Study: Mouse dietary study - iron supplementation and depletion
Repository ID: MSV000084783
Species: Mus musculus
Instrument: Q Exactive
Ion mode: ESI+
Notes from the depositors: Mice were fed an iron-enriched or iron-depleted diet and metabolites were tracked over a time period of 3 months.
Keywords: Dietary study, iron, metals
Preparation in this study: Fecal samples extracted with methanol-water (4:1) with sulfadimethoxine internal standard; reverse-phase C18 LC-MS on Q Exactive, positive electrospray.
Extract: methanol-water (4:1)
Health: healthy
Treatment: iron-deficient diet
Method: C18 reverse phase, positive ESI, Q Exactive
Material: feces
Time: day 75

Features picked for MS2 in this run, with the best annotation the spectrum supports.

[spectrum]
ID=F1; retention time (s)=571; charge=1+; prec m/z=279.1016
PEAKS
1) 81.0706,18 C6H9+
2) 95.0861,20
3) 109.1018,7
4) 123.1172,7
5) 137.1328,5
6) 149.0236,7 C8H5O3+
7) 167.0858,50 C13H11+
8) 177.0707,6 C14H9+
9) 178.0782,7
10) 179.0856,8 C14H11+
11) 195.0807,52 C14H11O+ loss of C4H4O2
12) 205.0648,6 C15H9O+ loss of C3H6O2
13) 219.0569,10
14) 223.0755,100 C15H11O2+ loss of C3H4O
15) 233.0600,20 C16H9O2+ loss of C2H6O
16) 251.0704,66 C16H11O3+ loss of C2H4
Annotation: Composition C18H15O3+; not identified further. (p = 0.99)

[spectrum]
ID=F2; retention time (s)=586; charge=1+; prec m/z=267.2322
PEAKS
1) 81.0705,52 C6H9+
2) 85.0655,26 C5H9O+
3) 93.0705,18 C7H9+
4) 95.0860,56 C7H11+
5) 97.1018,11 C7H13+
6) 98.9848,16
7) 107.0861,20 C8H11+
8) 109.1016,70 C8H13+
9) 113.0967,17 C7H13O+
10) 121.1014,39 C9H13+
11) 123.1171,100 C9H15+
12) 125.0968,13 C8H13O+
13) 127.1120,11 C8H15O+
14) 135.1173,26 C10H15+
15) 139.1116,16 C9H15O+
16) 147.1171,13
17) 161.1326,15
18) 175.1485,22
19) 177.1636,47 C13H21+ loss of C4H10O2
20) 231.2106,56 C17H27+ loss of 2 H2O
21) 249.2216,39 C17H29O+ loss of H2O
22) 267.2320,58 C17H31O2+ precursor
Annotation: Likely formula C17H30O2 ([M+H]+, ion C17H31O2+). (p = 0.77)

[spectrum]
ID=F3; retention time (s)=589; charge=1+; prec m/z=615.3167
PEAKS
1) 148.0734,23 C7H11NNaO+
2) 202.0841,83 C10H13NNaO2+
3) 311.1377,9 C16H20N2NaO3+
4) 315.1306,4 C12H19N4O6+
5) 315.1680,100
6) 327.1679,36
7) 615.3158,17 C33H44N4NaO6+ precursor
Annotation: Likely formula C33H44N4O6 ([M+Na]+, ion C33H44N4NaO6+). Class: Tetrapyrroles and derivatives. (p = 0.96).
Possible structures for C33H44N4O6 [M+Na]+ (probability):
  C=CC1=C(C)C(Cc2[nH]c(CC3=C(CCC(=O)O)C(C)C(=CC4NC(=O)C(C)C4CC)N3)c(CCC(=O)O)c2C)NC1=O 0.14
  not listed 0.86

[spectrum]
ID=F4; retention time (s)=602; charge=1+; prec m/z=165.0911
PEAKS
1) 81.0705,2 C6H9+ loss of C4H4O2
2) 83.0611,6
3) 107.0609,4
4) 109.1016,10 C8H13+ loss of C2O2
5) 119.0861,5 C9H11+ loss of CH2O2
6) 122.0729,3
7) 124.0872,4
8) 137.0963,29 C9H13O+ loss of CO
9) 148.0871,7
10) 165.0912,100 C10H13O2+ precursor
Annotation: Composition C10H13O2+; not identified further. May be an in-source fragment. (p = 0.99)

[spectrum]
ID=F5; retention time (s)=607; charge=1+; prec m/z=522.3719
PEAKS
1) 81.0705,5 C6H9+
2) 83.0864,4 C6H11+
3) 95.0861,11 C7H11+
4) 109.1017,6 C8H13+
5) 123.1173,5 C9H15+
6) 135.1170,7 C10H15+
7) 142.0266,100 C2H9NO4P+
8) 147.1171,10 C11H15+
9) 159.1171,5 C12H15+
10) 161.1327,10 C12H17+
11) 175.1483,5 C13H19+
12) 381.3517,15 C28H45+
Annotation: Likely formula C30H52NO4P ([M+H]+, ion C30H53NO4P+). (p = 0.75).
Possible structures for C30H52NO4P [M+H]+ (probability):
  CC(C)C(C)C=CC(C)C1CCC2C3CC=C4CC(OP(=O)(O)OCCN)CCC4(C)C3CCC12C (in silico) 0.12
  not listed 0.88

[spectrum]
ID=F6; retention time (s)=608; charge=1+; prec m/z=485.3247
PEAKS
1) 187.0368,61 C9H8NaO3+
2) 321.2767,100 C19H38NaO2+
3) 467.3498,4
Annotation: Composition C28H46NaO5+; not identified further. This ion alone may not settle the call. (p = 0.95)

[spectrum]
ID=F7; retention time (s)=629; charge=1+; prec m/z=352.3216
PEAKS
1) 79.0552,17 C6H7+
2) 80.9487,18
3) 81.0706,67 C6H9+
4) 83.0863,30 C6H11+
5) 93.0708,22 C7H9+
6) 95.0862,62 C7H11+
7) 97.1018,37 C7H13+
8) 105.0708,17 C8H9+
9) 107.0863,21 C8H11+
10) 109.1019,37 C8H13+
11) 121.1016,100 C9H13+
12) 123.1175,28 C9H15+
13) 135.1171,67 C10H15+
14) 145.1019,18 C11H13+
15) 149.1325,28 C11H17+
16) 173.1334,19 C13H17+
17) 242.2859,19
18) 289.2896,38 C21H37+ loss of CH5NO2
19) 299.2735,56 C22H35+ loss of 2 H2O + NH3
20) 317.2836,35 C22H37O+ loss of H2O + NH3
21) 335.2943,35 C22H39O2+ loss of NH3
22) 352.3211,16 C22H42NO2+ precursor
Annotation: Composition C22H42NO2+; not identified further. (p = 1.00)

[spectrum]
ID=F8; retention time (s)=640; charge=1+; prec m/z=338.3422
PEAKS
1) 81.0706,32 C6H9+
2) 83.0862,53 C6H11+
3) 85.1018,14 C6H13+
4) 93.0705,13 C7H9+
5) 95.0861,35 C7H11+
6) 97.0654,13 C6H9O+
7) 97.1018,52 C7H13+
8) 100.0762,15 C5H10NO+
9) 107.0860,14 C8H11+
10) 109.1016,28 C8H13+
11) 111.0809,15 C7H11O+
12) 111.1173,26 C8H15+
13) 114.0918,18 C6H12NO+
14) 121.1015,24 C9H13+
15) 123.1171,13 C9H15+
16) 125.0965,12 C8H13O+
17) 135.1171,30 C10H15+
18) 149.1327,20 C11H17+
19) 163.1483,12 C12H19+
20) 303.3048,36 C22H39+ loss of H2O + NH3
21) 321.3154,43 C22H41O+ loss of NH3
22) 338.3419,100 C22H44NO+ precursor
Annotation: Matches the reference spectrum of FA 22:1 amide: C22H43NO, ion [M+H]+. The chain is known only by its carbons and double bonds.

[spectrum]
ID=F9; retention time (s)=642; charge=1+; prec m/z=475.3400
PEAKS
1) 81.0706,80 C6H9+
2) 83.0862,55 C6H11+
3) 95.0861,100 C7H11+
4) 97.1017,60 C7H13+
5) 107.0860,35 C8H11+
6) 109.1017,75 C8H13+
7) 111.1173,38 C8H15+
8) 121.1013,33 C9H13+
9) 123.1171,58 C9H15+
10) 135.1171,35 C10H15+
11) 137.0599,54 C8H9O2+
12) 139.0756,40 C8H11O2+
13) 149.0963,50 C10H13O+
14) 149.1326,34 C11H17+
15) 165.0914,76 C10H13O2+
16) 167.0705,51 C9H11O3+
17) 203.1074,39 C13H15O2+
18) 205.1222,30 C13H17O2+
19) 411.3264,35 C28H43O2+ loss of CH2O2 + H2O
20) 429.3369,41 C28H45O3+ loss of CH2O2
21) 439.3204,37 C29H43O3+ loss of 2 H2O
22) 457.3310,48 C29H45O4+ loss of H2O
Annotation: Best ion formula, uncertain: C29H47O5+. (p = 0.84)

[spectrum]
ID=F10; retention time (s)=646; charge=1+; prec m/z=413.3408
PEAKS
1) 81.0706,5 C6H9+
2) 83.0862,6 C6H11+
3) 95.0861,6 C7H11+
4) 149.0963,100 C10H13O+
5) 151.0755,30 C9H11O2+
6) 165.0912,10 C10H13O2+
7) 177.0912,6 C11H13O2+
8) 191.1069,10 C12H15O2+
9) 205.1225,9 C13H17O2+
10) 413.3396,14 C28H45O2+ precursor
Annotation: Composition C28H45O2+; not identified further. (p = 0.99).
Possible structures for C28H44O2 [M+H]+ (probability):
  CC(C)=CCCC(C)CCCC(C)=CCCC1(C)CCc2cc(O)c(C)c(C)c2O1 0.27
  CC(=CCCC1(C)CCc2c(C)c(O)cc(C)c2O1)CCC=C(C)CCCC(C)C 0.13
  not listed 0.60

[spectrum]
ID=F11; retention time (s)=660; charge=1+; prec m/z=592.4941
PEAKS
1) 81.0706,59 C6H9+
2) 83.0862,24 C6H11+
3) 93.0706,25 C7H9+
4) 95.0861,55 C7H11+
5) 97.1017,26 C7H13+
6) 105.0703,25 C8H9+
7) 107.0862,18 C8H11+
8) 109.1016,37 C8H13+
9) 119.0856,25 C9H11+
10) 121.1015,24 C9H13+
11) 123.1171,15 C9H15+
12) 125.0964,21 C8H13O+
13) 131.0860,21 C10H11+
14) 135.1171,18 C10H15+
15) 161.1330,15 C12H17+
16) 175.1483,19 C13H19+
17) 279.2325,24 C18H31O2+
18) 389.3430,36 C26H45O2+
19) 403.3556,18
20) 539.4505,22
21) 557.4575,100 C36H61O4+ loss of H2O + NH3
22) 592.4980,25 C36H66NO5+ precursor
Annotation: Composition C36H66NO5+; not identified further. This ion alone may not settle the call. (p = 0.90)

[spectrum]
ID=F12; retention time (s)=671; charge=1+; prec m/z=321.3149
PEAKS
1) 79.0550,3 C6H7+
2) 81.0705,32 C6H9+
3) 83.0862,34 C6H11+
4) 85.1020,6 C6H13+
5) 93.0706,8 C7H9+
6) 95.0860,26 C7H11+
7) 97.1019,25 C7H13+
8) 109.1017,20 C8H13+
9) 111.1171,16 C8H15+
10) 121.1013,11 C9H13+
11) 123.1173,9 C9H15+
12) 125.1325,3 C9H17+
13) 134.0717,3
14) 135.1168,13 C10H15+
15) 137.1331,6 C10H17+
16) 149.1323,6 C11H17+
17) 163.1482,4 C12H19+
18) 184.8897,8
19) 280.1296,8
20) 303.3053,22 C22H39+ loss of H2O
21) 309.9930,3
22) 321.3156,100 C22H41O+ precursor
Annotation: Composition C22H41O+; not identified further. Class: Fatty Acyls. May be an in-source fragment. (p = 1.00)

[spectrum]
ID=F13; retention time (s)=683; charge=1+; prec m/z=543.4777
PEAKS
1) 79.0549,23 C6H7+
2) 81.0706,100 C6H9+
3) 83.0862,15 C6H11+
4) 91.0551,12 C7H7+
5) 93.0705,36 C7H9+
6) 95.0862,86 C7H11+
7) 97.1017,19 C7H13+
8) 105.0703,13 C8H9+
9) 107.0860,22 C8H11+
10) 109.1017,44 C8H13+
11) 119.0860,18 C9H11+
12) 121.1016,33 C9H13+
13) 123.1172,23 C9H15+
14) 133.1019,21 C10H13+
15) 135.1173,16 C10H15+
16) 147.1169,16 C11H15+
17) 149.1325,15 C11H17+
18) 161.1332,21 C12H17+
19) 263.2369,26 C18H31O+
20) 507.4571,12 C36H59O+ loss of 2 H2O
21) 525.4653,42
22) 543.4760,46 C36H63O3+ precursor
Annotation: Composition C36H63O3+; not identified further. (p = 0.97)

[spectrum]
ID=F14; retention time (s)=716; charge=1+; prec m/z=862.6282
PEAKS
1) 252.2689,11 C17H34N+
2) 264.2687,100 C18H34N+
3) 282.2798,10 C18H36NO+
4) 502.4980,5 C34H64NO+
5) 520.5087,19 C34H66NO2+
Annotation: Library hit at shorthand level: Hex2Cer 18:1;O2/16:0 | C46H87NO13 | [M+H]+. Double-bond positions are not determined. (dihexosylceramide)

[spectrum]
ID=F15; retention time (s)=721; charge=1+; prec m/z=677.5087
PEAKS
1) 91.9234,1
2) 110.0220,1 C3H5NNaO2+
3) 128.0322,7 C3H7NNaO3+
4) 200.9523,1
5) 348.2517,4 C19H35NNaO3+
6) 373.2850,1 C21H38N2NaO2+
7) 417.2731,2 C22H38N2NaO4+
8) 435.2838,10 C22H40N2NaO5+
9) 544.4734,1
10) 572.4676,1
11) 590.4767,15 C34H65NNaO5+ loss of C3H5NO2
12) 615.5063,1
13) 659.4976,6 C37H68N2NaO6+ loss of H2O
14) 677.5090,100 C37H70N2NaO7+ precursor
Annotation: Likely formula C37H70N2O7 ([M+Na]+, ion C37H70N2NaO7+). Class: Carboxylic acids and derivatives. (p = 0.98).
Possible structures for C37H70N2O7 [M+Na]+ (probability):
  CC(C)CCCCCCCCCCCC(=O)OC(CCCCCCCCCCCC(C)C)CC(=O)NCC(=O)NC(CO)C(=O)O 0.50
  NAGlySer 15:0/17:0, CCCCCCCCCCCCCCC(=O)OC(CCCCCCCC)CCCCCCCC(=O)NCC(=O)NC(CO)C(=O)O 0.11
  CCCC(C)CCCCCCCCCC(CC(=O)NCC(=O)NC(CO)C(=O)O)OC(=O)CCCCCCCCCCCC(C)C 0.04
  not listed 0.35

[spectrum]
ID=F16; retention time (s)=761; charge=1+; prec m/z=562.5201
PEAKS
1) 79.0549,18 C6H7+
2) 81.0706,84 C6H9+
3) 83.0862,30 C6H11+
4) 93.0705,24 C7H9+
5) 95.0861,76 C7H11+
6) 97.1017,29 C7H13+
7) 107.0861,23 C8H11+
8) 109.1016,40 C8H13+
9) 111.1176,10 C8H15+
10) 119.0861,12 C9H11+
11) 121.1015,40 C9H13+
12) 123.1171,24 C9H15+
13) 133.1015,14 C10H13+
14) 135.1171,30 C10H15+
15) 137.1331,10 C10H17+
16) 149.1327,18 C11H17+
17) 163.1489,10 C12H19+
18) 263.2371,30 C18H31O+
19) 265.2529,26 C18H33O+
20) 509.4725,25 C36H61O+ loss of 2 H2O + NH3
21) 527.4824,100 C36H63O2+ loss of H2O + NH3
22) 545.4944,24 C36H65O3+ loss of NH3
Annotation: Best ion formula, uncertain: C36H68NO3+. This ion alone may not settle the call. (p = 0.87)

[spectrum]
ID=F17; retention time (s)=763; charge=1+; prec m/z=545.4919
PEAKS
1) 79.0550,23 C6H7+
2) 81.0706,100 C6H9+
3) 83.0862,37 C6H11+
4) 93.0707,29 C7H9+
5) 95.0861,82 C7H11+
6) 97.1016,29 C7H13+
7) 105.0705,17 C8H9+
8) 107.0859,24 C8H11+
9) 109.1017,47 C8H13+
10) 111.1172,13 C8H15+
11) 121.1016,42 C9H13+
12) 123.1170,31 C9H15+
13) 133.1015,18 C10H13+
14) 135.1170,29 C10H15+
15) 147.1168,11 C11H15+
16) 149.1330,17 C11H17+
17) 175.1483,14 C13H19+
18) 263.2371,22 C18H31O+
19) 265.2536,22 C18H33O+
20) 509.4718,16 C36H61O+ loss of 2 H2O
21) 527.4831,69 C36H63O2+ loss of H2O
22) 545.4896,25 C36H65O3+ precursor
Annotation: Composition C36H65O3+; not identified further. Class: Fatty Acyls. (p = 0.99) Co-elutes with F16, which gives this ion as a fragment: possibly formed in the source.

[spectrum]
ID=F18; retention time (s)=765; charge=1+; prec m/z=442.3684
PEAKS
1) 81.0709,8 C6H9+
2) 83.0865,5 C6H11+
3) 95.0864,11 C7H11+
4) 105.0706,7 C8H9+
5) 107.0501,10 C7H7O+
6) 107.0863,6 C8H11+
7) 109.1020,7 C8H13+
8) 157.1015,39 C12H13+
9) 159.1176,11 C12H15+
10) 163.1121,7 C11H15O+
11) 164.1081,11 C10H14NO+
12) 171.1172,7 C13H15+
13) 197.1336,6 C15H17+
14) 211.1490,5 C16H19+
15) 216.1386,8 C14H18NO+
16) 253.1964,6 C19H25+
17) 365.3206,52 C27H41+ loss of C2H7NO2
18) 382.3465,16 C27H44N+ loss of C2H4O2
19) 383.3319,33 C27H43O+ loss of C2H5NO
20) 400.3577,19 C27H46NO+ loss of C2H2O
21) 424.3579,58 C29H46NO+ loss of H2O
22) 442.3677,100 C29H48NO2+ precursor
Annotation: Composition C29H48NO2+; not identified further. (p = 0.92)

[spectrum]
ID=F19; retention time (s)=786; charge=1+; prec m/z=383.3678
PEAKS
1) 81.0706,32 C6H9+
2) 83.0862,18 C6H11+
3) 95.0862,37 C7H11+
4) 97.1018,15 C7H13+
5) 105.0703,13 C8H9+
6) 107.0860,14 C8H11+
7) 109.1016,36 C8H13+
8) 119.0857,12 C9H11+
9) 121.1016,17 C9H13+
10) 123.1170,14 C9H15+
11) 133.1016,16 C10H13+
12) 135.1171,38 C10H15+
13) 147.1170,59 C11H15+
14) 149.1325,21 C11H17+
15) 161.1327,50 C12H17+
16) 163.1484,12 C12H19+
17) 175.1483,23 C13H19+
18) 189.1643,17 C14H21+
19) 203.1800,13 C15H23+
20) 215.1792,12 C16H23+
21) 301.2870,10
22) 383.3692,100 C28H47+ precursor
Annotation: Composition C28H47+; not identified further. (p = 1.00)

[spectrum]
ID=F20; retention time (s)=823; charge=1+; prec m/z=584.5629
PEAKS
1) 81.0706,12 C6H9+
2) 83.0862,5 C6H11+
3) 95.0861,12 C7H11+
4) 97.1018,6 C7H13+
5) 109.1017,6 C8H13+
6) 268.2650,8 C17H34NO+
7) 268.2975,7
8) 272.1646,9
9) 280.3001,25 C19H38N+
10) 298.3106,42 C19H40NO+
11) 300.1597,7
12) 316.3224,4 C19H42NO2+
13) 318.1701,17
14) 340.3220,6 C21H42NO2+
15) 548.5406,23 C36H70NO2+ loss of 2 H2O
16) 566.4595,9
17) 566.5503,100 C36H72NO3+ loss of H2O
18) 584.5624,10 C36H74NO4+ precursor
Annotation: Likely formula C36H73NO4 ([M+H]+, ion C36H74NO4+). Class: Sphingolipids. (p = 0.96)

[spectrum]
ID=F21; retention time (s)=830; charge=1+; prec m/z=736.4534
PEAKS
1) 76.0223,28 C2H6NS+
2) 84.0452,6 C4H6NO+
3) 116.0170,6 C4H6NOS+
4) 130.0502,6 C5H8NO3+
5) 144.0112,8 C5H6NO2S+
6) 162.0222,43 C5H8NO3S+
7) 165.0913,78 C10H13O2+
8) 179.0486,75 C5H11N2O3S+
9) 233.0591,21 C8H13N2O4S+
10) 245.0592,4 C9H13N2O4S+
11) 308.0915,100
Annotation: Likely formula C39H65N3O8S ([M+H]+, ion C39H66N3O8S+). (p = 0.96)
